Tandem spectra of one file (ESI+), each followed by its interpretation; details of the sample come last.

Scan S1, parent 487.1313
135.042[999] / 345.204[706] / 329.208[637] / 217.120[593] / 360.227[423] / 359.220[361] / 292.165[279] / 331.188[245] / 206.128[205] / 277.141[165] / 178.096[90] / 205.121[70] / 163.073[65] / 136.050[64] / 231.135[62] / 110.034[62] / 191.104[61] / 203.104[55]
No annotation. Elutes at 311 s.

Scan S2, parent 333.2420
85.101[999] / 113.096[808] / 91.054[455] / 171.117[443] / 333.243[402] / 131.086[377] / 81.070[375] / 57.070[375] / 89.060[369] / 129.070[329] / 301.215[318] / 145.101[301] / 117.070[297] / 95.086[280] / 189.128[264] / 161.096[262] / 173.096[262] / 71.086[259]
Ion formula C21H33O3+; adduct and structure open. (p = 0.99). Elutes at 314 s.
Peak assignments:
57.070 C4H9+
71.086 C5H11+
81.070 C6H9+
85.101 C6H13+
91.054 C7H7+
95.086 C7H11+
113.096 C7H13O+
117.070 C9H9+
129.070 C10H9+
131.086 C10H11+
145.101 C11H13+ loss of C10H20O3
161.096 C11H13O+ loss of C10H20O2
171.117 C13H15+ loss of C8H18O3
173.096 C12H13O+ loss of C9H20O2
189.128 C13H17O+ loss of C8H16O2
301.215 C20H29O2+ loss of CH4O
333.243 C21H33O3+ (precursor)

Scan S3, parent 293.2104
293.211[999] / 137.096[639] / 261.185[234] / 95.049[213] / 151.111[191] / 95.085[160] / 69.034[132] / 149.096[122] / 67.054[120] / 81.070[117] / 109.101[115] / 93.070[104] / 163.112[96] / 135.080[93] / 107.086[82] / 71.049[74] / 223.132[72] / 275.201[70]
Ion formula C18H29O3+; adduct and structure open. (p = 1.00). Elutes at 315 s.
Peak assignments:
67.054 C5H7+
69.034 C4H5O+
71.049 C4H7O+
81.070 C6H9+
93.070 C7H9+
95.049 C6H7O+ loss of C12H22O2
95.085 C7H11+ loss of C11H18O3
107.086 C8H11+ loss of C10H18O3
109.101 C8H13+ loss of C10H16O3
135.080 C9H11O+ loss of C9H18O2
137.096 C9H13O+ loss of C9H16O2
149.096 C10H13O+ loss of C8H16O2
151.111 C10H15O+ loss of C8H14O2
163.112 C11H15O+ loss of C7H14O2
223.132 C13H19O3+ loss of C5H10
261.185 C17H25O2+ loss of CH4O
275.201 C18H27O2+ loss of H2O
293.211 C18H29O3+ (precursor)

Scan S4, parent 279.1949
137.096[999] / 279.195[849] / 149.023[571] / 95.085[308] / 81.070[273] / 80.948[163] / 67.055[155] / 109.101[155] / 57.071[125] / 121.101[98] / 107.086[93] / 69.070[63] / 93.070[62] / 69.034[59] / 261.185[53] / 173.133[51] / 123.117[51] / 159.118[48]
Ion formula C17H27O3+; adduct and structure open. (p = 0.99). Elutes at 321 s.
Peak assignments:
57.071 C4H9+
67.055 C5H7+
69.034 C4H5O+
69.070 C5H9+
81.070 C6H9+ loss of C11H18O3
93.070 C7H9+ loss of C10H18O3
95.085 C7H11+ loss of C10H16O3
107.086 C8H11+ loss of C9H16O3
109.101 C8H13+ loss of C9H14O3
121.101 C9H13+ loss of C8H14O3
123.117 C9H15+ loss of C8H12O3
137.096 C9H13O+ loss of C8H14O2
173.133 C13H17+ loss of C4H10O3
261.185 C17H25O2+ loss of H2O
279.195 C17H27O3+ (precursor)

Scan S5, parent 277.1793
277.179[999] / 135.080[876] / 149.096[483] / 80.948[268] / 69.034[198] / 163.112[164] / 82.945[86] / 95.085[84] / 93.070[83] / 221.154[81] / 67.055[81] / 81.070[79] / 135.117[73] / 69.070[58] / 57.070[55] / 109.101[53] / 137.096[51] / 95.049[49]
Ion formula C17H25O3+; adduct and structure open. (p = 0.99). Elutes at 322 s.
Peak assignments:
57.070 C4H9+
67.055 C5H7+
69.034 C4H5O+
69.070 C5H9+
81.070 C6H9+ loss of C11H16O3
93.070 C7H9+ loss of C10H16O3
95.049 C6H7O+ loss of C11H18O2
95.085 C7H11+ loss of C10H14O3
109.101 C8H13+ loss of C9H12O3
135.080 C9H11O+ loss of C8H14O2
135.117 C10H15+ loss of C7H10O3
137.096 C9H13O+ loss of C8H12O2
149.096 C10H13O+ loss of C7H12O2
163.112 C11H15O+ loss of C6H10O2
221.154 C14H21O2+ loss of C3H4O
277.179 C17H25O3+ (precursor)
Structure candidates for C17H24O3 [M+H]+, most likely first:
C=CCC1=C(C)C(OC(=O)C2C(C)(C)C2(C)C)CC1=O, p=0.16
none of these, p=0.84

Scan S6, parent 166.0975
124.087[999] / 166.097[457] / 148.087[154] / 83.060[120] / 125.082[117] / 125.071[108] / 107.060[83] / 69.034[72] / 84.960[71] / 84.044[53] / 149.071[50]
Ion formula C8H12N3O+; adduct and structure open. (p = 0.99). Elutes at 325 s.
Peak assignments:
69.034 C4H5O+ loss of C4H7N3
83.060 C4H7N2+ loss of C4H5NO
84.044 C4H6NO+ loss of C4H6N2
107.060 C6H7N2+ loss of C2H5NO
124.087 C6H10N3+ loss of C2H2O
125.071 C6H9N2O+ loss of C2H3N
148.087 C8H10N3+ loss of H2O
149.071 C8H9N2O+ loss of NH3
166.097 C8H12N3O+ (precursor)

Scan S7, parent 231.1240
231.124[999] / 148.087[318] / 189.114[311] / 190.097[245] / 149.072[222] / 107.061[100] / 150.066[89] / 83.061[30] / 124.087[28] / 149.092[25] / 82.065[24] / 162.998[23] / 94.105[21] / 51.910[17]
Ion formula C12H15N4O+; adduct and structure open. (p = 1.00). Elutes at 325 s.
Peak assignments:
82.065 C5H8N+ loss of C7H7N3O
83.061 C4H7N2+ loss of C8H8N2O
107.061 C6H7N2+ loss of C6H8N2O
124.087 C6H10N3+ loss of C6H5NO
148.087 C8H10N3+ loss of C4H5NO
149.072 C8H9N2O+ loss of C4H6N2
150.066 C7H8N3O+ loss of C5H7N
189.114 C10H13N4+ loss of C2H2O
190.097 C10H12N3O+ loss of C2H3N
231.124 C12H15N4O+ (precursor)

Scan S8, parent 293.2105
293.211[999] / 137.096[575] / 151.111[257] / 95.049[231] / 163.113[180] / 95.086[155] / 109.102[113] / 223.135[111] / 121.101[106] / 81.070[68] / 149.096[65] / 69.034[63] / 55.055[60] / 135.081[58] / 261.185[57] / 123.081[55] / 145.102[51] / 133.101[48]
Ion formula C18H29O3+; adduct and structure open. (p = 1.00). Elutes at 325 s.
Peak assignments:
55.055 C4H7+
69.034 C4H5O+
81.070 C6H9+
95.049 C6H7O+ loss of C12H22O2
95.086 C7H11+ loss of C11H18O3
109.102 C8H13+ loss of C10H16O3
121.101 C9H13+ loss of C9H16O3
123.081 C8H11O+ loss of C10H18O2
133.101 C10H13+ loss of C8H16O3
135.081 C9H11O+ loss of C9H18O2
137.096 C9H13O+ loss of C9H16O2
145.102 C11H13+ loss of C7H16O3
149.096 C10H13O+ loss of C8H16O2
151.111 C10H15O+ loss of C8H14O2
163.113 C11H15O+ loss of C7H14O2
261.185 C17H25O2+ loss of CH4O
293.211 C18H29O3+ (precursor)

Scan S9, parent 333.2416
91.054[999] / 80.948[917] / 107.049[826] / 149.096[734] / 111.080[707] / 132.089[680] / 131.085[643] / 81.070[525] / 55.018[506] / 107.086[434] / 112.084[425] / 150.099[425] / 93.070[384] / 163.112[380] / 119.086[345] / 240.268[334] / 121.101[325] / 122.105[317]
Ion formula C21H33O3+; adduct and structure open. (p = 0.99). Elutes at 326 s.
Peak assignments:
55.018 C3H3O+
81.070 C6H9+
91.054 C7H7+
93.070 C7H9+
107.049 C7H7O+
107.086 C8H11+
111.080 C7H11O+
119.086 C9H11+
121.101 C9H13+
131.085 C10H11+
149.096 C10H13O+ loss of C11H20O2
163.112 C11H15O+ loss of C10H18O2

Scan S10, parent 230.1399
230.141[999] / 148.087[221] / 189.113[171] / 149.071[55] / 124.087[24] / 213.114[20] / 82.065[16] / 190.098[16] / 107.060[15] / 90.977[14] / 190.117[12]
Ion formula C12H16N5+; adduct and structure open. Class: Diazines. (p = 1.00). Elutes at 330 s.
Peak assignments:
82.065 C5H8N+ loss of C7H8N4
107.060 C6H7N2+ loss of C6H9N3
124.087 C6H10N3+ loss of C6H6N2
148.087 C8H10N3+ loss of C4H6N2
189.113 C10H13N4+ loss of C2H3N
213.114 C12H13N4+ loss of NH3
230.141 C12H16N5+ (precursor)

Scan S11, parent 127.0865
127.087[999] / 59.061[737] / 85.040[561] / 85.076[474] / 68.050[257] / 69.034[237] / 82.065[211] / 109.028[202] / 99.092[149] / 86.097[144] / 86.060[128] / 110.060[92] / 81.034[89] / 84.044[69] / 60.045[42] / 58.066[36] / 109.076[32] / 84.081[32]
Ion C6H11N2O+, likely [M+H]+ of C6H10N2O; structure open. (p = 0.91). Elutes at 332 s.
Peak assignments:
58.066 C3H8N+ loss of C3H3NO
59.061 C2H7N2+ loss of C4H4O
60.045 C2H6NO+ loss of C4H5N
68.050 C4H6N+ loss of C2H5NO
69.034 C4H5O+ loss of C2H6N2
81.034 C5H5O+ loss of CH6N2
82.065 C5H8N+ loss of CH3NO
84.044 C4H6NO+ loss of C2H5N
84.081 C5H10N+ loss of HNCO
85.040 C3H5N2O+ loss of C3H6
85.076 C4H9N2+ loss of C2H2O
86.060 C4H8NO+ loss of C2H3N
99.092 C5H11N2+ loss of CO
109.076 C6H9N2+ loss of H2O
110.060 C6H8NO+ loss of NH3
127.087 C6H11N2O+ (precursor)
Structure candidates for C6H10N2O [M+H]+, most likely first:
2,4-dimethyl-4,5-dihydro-1H-pyrimidin-6-one, CC1=NC(C)CC(=O)N1, p=0.27
2-methyl-1,4,5,6-tetrahydro-1,3-diazepin-7-one, CC1=NCCCC(=O)N1, p=0.06
none of these, p=0.67

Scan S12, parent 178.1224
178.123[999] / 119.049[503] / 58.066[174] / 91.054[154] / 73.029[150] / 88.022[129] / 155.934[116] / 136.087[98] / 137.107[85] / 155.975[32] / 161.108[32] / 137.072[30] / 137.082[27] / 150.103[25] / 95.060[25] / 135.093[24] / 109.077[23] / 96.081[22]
Ion formula C11H16NO+; adduct and structure open. (p = 1.00). Elutes at 335 s.
Peak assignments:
58.066 C3H8N+ loss of C8H8O
91.054 C7H7+ loss of C4H9NO
96.081 C6H10N+ loss of C5H6O
119.049 C8H7O+ loss of C3H9N
178.123 C11H16NO+ (precursor)
Structure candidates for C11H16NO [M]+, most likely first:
trimethyl(phenacyl)azanium, C[N+](C)(C)CC(=O)c1ccccc1, p=0.40
(2-formylphenyl)methyl-trimethylazanium, C[N+](C)(C)Cc1ccccc1C=O, p=0.14
(3-formylphenyl)methyl-trimethylazanium, C[N+](C)(C)Cc1cccc(C=O)c1, p=0.10
(4-formylphenyl)methyl-trimethylazanium, C[N+](C)(C)Cc1ccc(C=O)cc1, p=0.03
none of these, p=0.33

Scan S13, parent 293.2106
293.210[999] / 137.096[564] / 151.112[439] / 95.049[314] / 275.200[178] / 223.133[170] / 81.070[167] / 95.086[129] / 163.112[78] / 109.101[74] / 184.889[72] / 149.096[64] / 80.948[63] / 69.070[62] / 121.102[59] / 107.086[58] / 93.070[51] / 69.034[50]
Ion formula C18H29O3+; adduct and structure open. (p = 1.00). Elutes at 337 s.
Peak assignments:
69.034 C4H5O+
69.070 C5H9+
81.070 C6H9+
93.070 C7H9+
95.049 C6H7O+ loss of C12H22O2
95.086 C7H11+ loss of C11H18O3
107.086 C8H11+ loss of C10H18O3
109.101 C8H13+ loss of C10H16O3
121.102 C9H13+ loss of C9H16O3
137.096 C9H13O+ loss of C9H16O2
149.096 C10H13O+ loss of C8H16O2
151.112 C10H15O+ loss of C8H14O2
163.112 C11H15O+ loss of C7H14O2
223.133 C13H19O3+ loss of C5H10
275.200 C18H27O2+ loss of H2O
293.210 C18H29O3+ (precursor)

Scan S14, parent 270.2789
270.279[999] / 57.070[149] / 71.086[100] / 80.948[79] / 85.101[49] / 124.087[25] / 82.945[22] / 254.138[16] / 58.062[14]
Ion formula C17H36NO+; adduct and structure open. (p = 0.99). Elutes at 339 s.
Peak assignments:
57.070 C4H9+
71.086 C5H11+ loss of C12H25NO
85.101 C6H13+ loss of C11H23NO
270.279 C17H36NO+ (precursor)

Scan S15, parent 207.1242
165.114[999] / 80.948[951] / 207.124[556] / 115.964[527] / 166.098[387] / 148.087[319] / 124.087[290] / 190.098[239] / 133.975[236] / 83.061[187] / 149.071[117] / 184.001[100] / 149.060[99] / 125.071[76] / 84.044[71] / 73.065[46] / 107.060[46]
Ion formula C10H15N4O+; adduct and structure open. (p = 1.00). Elutes at 339 s.
Peak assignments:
73.065 C4H9O+ loss of C6H6N4
83.061 C4H7N2+ loss of C6H8N2O
84.044 C4H6NO+ loss of C6H9N3
107.060 C6H7N2+ loss of C4H8N2O
124.087 C6H10N3+ loss of C4H5NO
125.071 C6H9N2O+ loss of C4H6N2
148.087 C8H10N3+ loss of C2H5NO
149.071 C8H9N2O+ loss of C2H6N2
165.114 C8H13N4+ loss of C2H2O
166.098 C8H12N3O+ loss of C2H3N
190.098 C10H12N3O+ loss of NH3
207.124 C10H15N4O+ (precursor)

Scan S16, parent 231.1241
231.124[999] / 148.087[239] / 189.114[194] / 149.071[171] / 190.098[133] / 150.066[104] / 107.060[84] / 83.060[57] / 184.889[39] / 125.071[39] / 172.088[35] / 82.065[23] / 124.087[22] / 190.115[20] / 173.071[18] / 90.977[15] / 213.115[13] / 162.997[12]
Ion formula C12H15N4O+; adduct and structure open. (p = 1.00). Elutes at 342 s.
Peak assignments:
82.065 C5H8N+ loss of C7H7N3O
83.060 C4H7N2+ loss of C8H8N2O
107.060 C6H7N2+ loss of C6H8N2O
124.087 C6H10N3+ loss of C6H5NO
125.071 C6H9N2O+ loss of C6H6N2
148.087 C8H10N3+ loss of C4H5NO
149.071 C8H9N2O+ loss of C4H6N2
150.066 C7H8N3O+ loss of C5H7N
172.088 C10H10N3+ loss of C2H5NO
173.071 C10H9N2O+ loss of C2H6N2
189.114 C10H13N4+ loss of C2H2O
190.098 C10H12N3O+ loss of C2H3N
213.115 C12H13N4+ loss of H2O
231.124 C12H15N4O+ (precursor)

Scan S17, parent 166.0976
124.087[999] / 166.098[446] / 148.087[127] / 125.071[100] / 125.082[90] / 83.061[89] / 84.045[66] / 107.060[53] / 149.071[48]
Ion C8H12N3O+, likely [M+H]+ of C8H11N3O; structure open. (p = 0.88). Elutes at 346 s.
Peak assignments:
83.061 C4H7N2+ loss of C4H5NO
84.045 C4H6NO+ loss of C4H6N2
107.060 C6H7N2+ loss of C2H5NO
124.087 C6H10N3+ loss of C2H2O
125.071 C6H9N2O+ loss of C2H3N
148.087 C8H10N3+ loss of H2O
149.071 C8H9N2O+ loss of NH3
166.098 C8H12N3O+ (precursor)
Structure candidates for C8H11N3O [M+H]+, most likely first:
N-(2,5-dimethylpyrimidin-4-yl)acetamide, CC(=O)Nc1nc(C)ncc1C (in silico), p=0.09
CC(=O)Nc1cnc(C)nc1C (in silico), p=0.04
CC(=O)Nc1nc(C)cnc1C (in silico), p=0.04
none of these, p=0.83

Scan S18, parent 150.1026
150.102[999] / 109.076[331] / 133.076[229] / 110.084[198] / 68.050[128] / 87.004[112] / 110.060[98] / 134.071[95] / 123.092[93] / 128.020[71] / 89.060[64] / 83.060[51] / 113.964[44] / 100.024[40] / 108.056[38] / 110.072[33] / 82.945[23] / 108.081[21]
Ion formula C8H12N3+; adduct and structure open. (p = 0.99). Elutes at 349 s.
Peak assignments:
68.050 C4H6N+ loss of C4H6N2
83.060 C4H7N2+ loss of C4H5N
108.056 C5H6N3+ loss of C3H6
108.081 C7H10N+ loss of CH2N2
109.076 C6H9N2+ loss of C2H3N
110.072 C5H8N3+ loss of C3H4
123.092 C7H11N2+ loss of HCN
133.076 C8H9N2+ loss of NH3
134.071 C7H8N3+ loss of CH4
150.102 C8H12N3+ (precursor)

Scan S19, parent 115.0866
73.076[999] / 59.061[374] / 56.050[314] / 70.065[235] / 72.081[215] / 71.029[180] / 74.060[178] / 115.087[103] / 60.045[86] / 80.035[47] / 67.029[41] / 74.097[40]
Ion C5H11N2O+, likely [M+H]+ of C5H10N2O; structure open. (p = 0.90). Elutes at 350 s.
Peak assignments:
56.050 C3H6N+ loss of C2H5NO
59.061 C2H7N2+ loss of C3H4O
60.045 C2H6NO+ loss of C3H5N
67.029 C3H3N2+ loss of C2H8O
70.065 C4H8N+ loss of CH3NO
72.081 C4H10N+ loss of HNCO
73.076 C3H9N2+ loss of C2H2O
74.060 C3H8NO+ loss of C2H3N
115.087 C5H11N2O+ (precursor)
Structure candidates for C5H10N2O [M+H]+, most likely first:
N-(1-aminopropylidene)acetamide, CCC(N)=NC(C)=O, p=0.06
N-ethanimidoyl-N-methylacetamide, CC(=N)N(C)C(C)=O, p=0.05
none of these, p=0.89

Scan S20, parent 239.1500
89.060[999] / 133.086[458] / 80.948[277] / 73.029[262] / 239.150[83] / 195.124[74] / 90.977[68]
C10H22O6, seen as [M+H]+; assigned to pentaethylene glycol, OCCOCCOCCOCCOCCO. Class: Organooxygen compounds. (p = 0.91). Elutes at 351 s.
Peak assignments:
73.029 C3H5O2+ loss of C7H18O4
89.060 C4H9O2+ (piece *CCOCCO)
133.086 C6H13O3+ (piece *CCOCCOCCO)
195.124 C8H19O5+ loss of C2H4O
239.150 C10H23O6+ (precursor)
Structure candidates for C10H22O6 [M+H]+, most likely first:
pentaethylene glycol, OCCOCCOCCOCCOCCO, p=0.91
none of these, p=0.09

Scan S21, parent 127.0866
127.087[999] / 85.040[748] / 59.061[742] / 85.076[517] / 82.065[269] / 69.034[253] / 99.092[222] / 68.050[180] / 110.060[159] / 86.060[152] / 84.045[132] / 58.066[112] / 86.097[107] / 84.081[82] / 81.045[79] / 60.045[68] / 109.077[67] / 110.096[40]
Ion C6H11N2O+, likely [M+H]+ of C6H10N2O; structure open. (p = 0.91). Elutes at 354 s.
Peak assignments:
58.066 C3H8N+ loss of C3H3NO
59.061 C2H7N2+ loss of C4H4O
60.045 C2H6NO+ loss of C4H5N
68.050 C4H6N+ loss of C2H5NO
69.034 C4H5O+ loss of C2H6N2
81.045 C4H5N2+ loss of C2H6O
82.065 C5H8N+ loss of CH3NO
84.045 C4H6NO+ loss of C2H5N
84.081 C5H10N+ loss of HNCO
85.040 C3H5N2O+ loss of C3H6
85.076 C4H9N2+ loss of C2H2O
86.060 C4H8NO+ loss of C2H3N
99.092 C5H11N2+ loss of CO
109.077 C6H9N2+ loss of H2O
110.060 C6H8NO+ loss of NH3
127.087 C6H11N2O+ (precursor)
Structure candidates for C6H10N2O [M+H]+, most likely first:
2,4-dimethyl-4,5-dihydro-1H-pyrimidin-6-one, CC1=NC(C)CC(=O)N1, p=0.27
2-methyl-1,4,5,6-tetrahydro-1,3-diazepin-7-one, CC1=NCCCC(=O)N1, p=0.06
none of these, p=0.67

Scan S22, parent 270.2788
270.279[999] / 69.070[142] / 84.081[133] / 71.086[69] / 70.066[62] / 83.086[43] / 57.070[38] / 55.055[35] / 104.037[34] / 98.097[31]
Ion formula C17H36NO+; adduct and structure open. (p = 1.00). Elutes at 357 s.
Peak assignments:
55.055 C4H7+
57.070 C4H9+
69.070 C5H9+
70.066 C4H8N+
71.086 C5H11+ loss of C12H25NO
83.086 C6H11+ loss of C11H25NO
84.081 C5H10N+ loss of C12H26O
98.097 C6H12N+ loss of C11H24O
270.279 C17H36NO+ (precursor)

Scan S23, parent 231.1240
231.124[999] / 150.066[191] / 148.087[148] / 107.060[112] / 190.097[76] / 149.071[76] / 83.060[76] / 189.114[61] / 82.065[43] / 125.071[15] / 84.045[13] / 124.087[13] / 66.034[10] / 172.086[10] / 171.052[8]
Ion formula C12H15N4O+; adduct and structure open. (p = 1.00). Elutes at 364 s.
Peak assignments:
66.034 C4H4N+ loss of C8H11N3O
82.065 C5H8N+ loss of C7H7N3O
83.060 C4H7N2+ loss of C8H8N2O
84.045 C4H6NO+ loss of C8H9N3
107.060 C6H7N2+ loss of C6H8N2O
124.087 C6H10N3+ loss of C6H5NO
125.071 C6H9N2O+ loss of C6H6N2
148.087 C8H10N3+ loss of C4H5NO
149.071 C8H9N2O+ loss of C4H6N2
150.066 C7H8N3O+ loss of C5H7N
172.086 C10H10N3+ loss of C2H5NO
189.114 C10H13N4+ loss of C2H2O
190.097 C10H12N3O+ loss of C2H3N
231.124 C12H15N4O+ (precursor)

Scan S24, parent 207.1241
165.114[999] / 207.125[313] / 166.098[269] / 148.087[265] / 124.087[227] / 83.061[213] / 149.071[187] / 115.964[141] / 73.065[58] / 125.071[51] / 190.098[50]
Ion C10H15N4O+, likely [M+H]+ of C10H14N4O; structure open. (p = 0.79). Elutes at 364 s.
Peak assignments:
73.065 C4H9O+ loss of C6H6N4
83.061 C4H7N2+ loss of C6H8N2O
124.087 C6H10N3+ loss of C4H5NO
125.071 C6H9N2O+ loss of C4H6N2
148.087 C8H10N3+ loss of C2H5NO
149.071 C8H9N2O+ loss of C2H6N2
165.114 C8H13N4+ loss of C2H2O
166.098 C8H12N3O+ loss of C2H3N
190.098 C10H12N3O+ loss of NH3
207.125 C10H15N4O+ (precursor)

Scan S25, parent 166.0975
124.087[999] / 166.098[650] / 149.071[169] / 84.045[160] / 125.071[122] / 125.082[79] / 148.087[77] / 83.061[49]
Ion formula C8H12N3O+; adduct and structure open. (p = 1.00). Elutes at 367 s.
Peak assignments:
83.061 C4H7N2+ loss of C4H5NO
84.045 C4H6NO+ loss of C4H6N2
124.087 C6H10N3+ loss of C2H2O
125.071 C6H9N2O+ loss of C2H3N
148.087 C8H10N3+ loss of H2O
149.071 C8H9N2O+ loss of NH3
166.098 C8H12N3O+ (precursor)

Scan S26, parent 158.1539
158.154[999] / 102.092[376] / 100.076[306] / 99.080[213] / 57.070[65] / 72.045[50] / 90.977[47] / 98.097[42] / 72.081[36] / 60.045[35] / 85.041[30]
Ion formula C9H20NO+; adduct and structure open. (p = 1.00). Elutes at 368 s.
Peak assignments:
57.070 C4H9+ loss of C5H11NO
60.045 C2H6NO+ loss of C7H14
72.045 C3H6NO+ loss of C6H14
72.081 C4H10N+ loss of C5H10O
98.097 C6H12N+ loss of C3H8O
99.080 C6H11O+ loss of C3H9N
100.076 C5H10NO+ loss of C4H10
102.092 C5H12NO+ loss of C4H8
158.154 C9H20NO+ (precursor)

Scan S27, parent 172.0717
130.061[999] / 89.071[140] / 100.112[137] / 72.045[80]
Ion C6H10N3O3+, likely [M+H]+ of C6H9N3O3; structure open. (p = 0.91). Elutes at 369 s.
Peak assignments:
72.045 C3H6NO+ loss of C3H4N2O2
89.071 C3H9N2O+ loss of C3HNO2
130.061 C4H8N3O2+ loss of C2H2O
Structure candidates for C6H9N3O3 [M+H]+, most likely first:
1-[2-(nitromethylidene)imidazolidin-1-yl]ethanone, CC(=O)N1CCNC1=C[N+](=O)[O-], p=0.11
none of these, p=0.89

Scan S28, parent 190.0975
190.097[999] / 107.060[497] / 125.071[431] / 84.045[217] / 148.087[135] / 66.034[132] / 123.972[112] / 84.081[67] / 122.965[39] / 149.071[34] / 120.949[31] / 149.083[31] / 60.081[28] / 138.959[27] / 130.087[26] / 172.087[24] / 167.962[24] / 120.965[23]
Ion C10H12N3O+, likely [M+H]+ of C10H11N3O; structure open. (p = 0.91). Elutes at 373 s.
Peak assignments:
66.034 C4H4N+ loss of C6H8N2O
84.045 C4H6NO+ loss of C6H6N2
107.060 C6H7N2+ loss of C4H5NO
125.071 C6H9N2O+ loss of C4H3N
148.087 C8H10N3+ loss of C2H2O
149.071 C8H9N2O+ loss of C2H3N
172.087 C10H10N3+ loss of H2O
190.097 C10H12N3O+ (precursor)
Structure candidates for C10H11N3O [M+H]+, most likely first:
Cc1cc(C)n2c(=O)cc(C)nc2n1 (in silico), p=0.20
none of these, p=0.80

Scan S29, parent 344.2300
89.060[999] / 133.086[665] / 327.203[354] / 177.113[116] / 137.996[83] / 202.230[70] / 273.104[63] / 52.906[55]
C14H30O8, seen as [M+NH4]+; assigned to heptaethylene glycol, OCCOCCOCCOCCOCCOCCOCCO. Class: Organooxygen compounds. (p = 0.94). Elutes at 374 s.
Peak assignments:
89.060 C4H9O2+ (piece *CCOCCO)
133.086 C6H13O3+ (piece *CCOCCOCCO)
177.113 C8H17O4+ (piece *CCOCCOCCOCCO)
327.203 C14H31O8+ loss of NH3
Structure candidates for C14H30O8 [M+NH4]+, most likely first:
heptaethylene glycol, OCCOCCOCCOCCOCCOCCOCCO, p=0.94
none of these, p=0.06

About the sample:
Source given for the study: environmental samples
MS platform: Q Exactive
Preparation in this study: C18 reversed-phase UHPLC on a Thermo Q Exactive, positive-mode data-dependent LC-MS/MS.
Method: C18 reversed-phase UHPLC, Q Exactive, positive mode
Dataset: EMP 500 Metabolomics
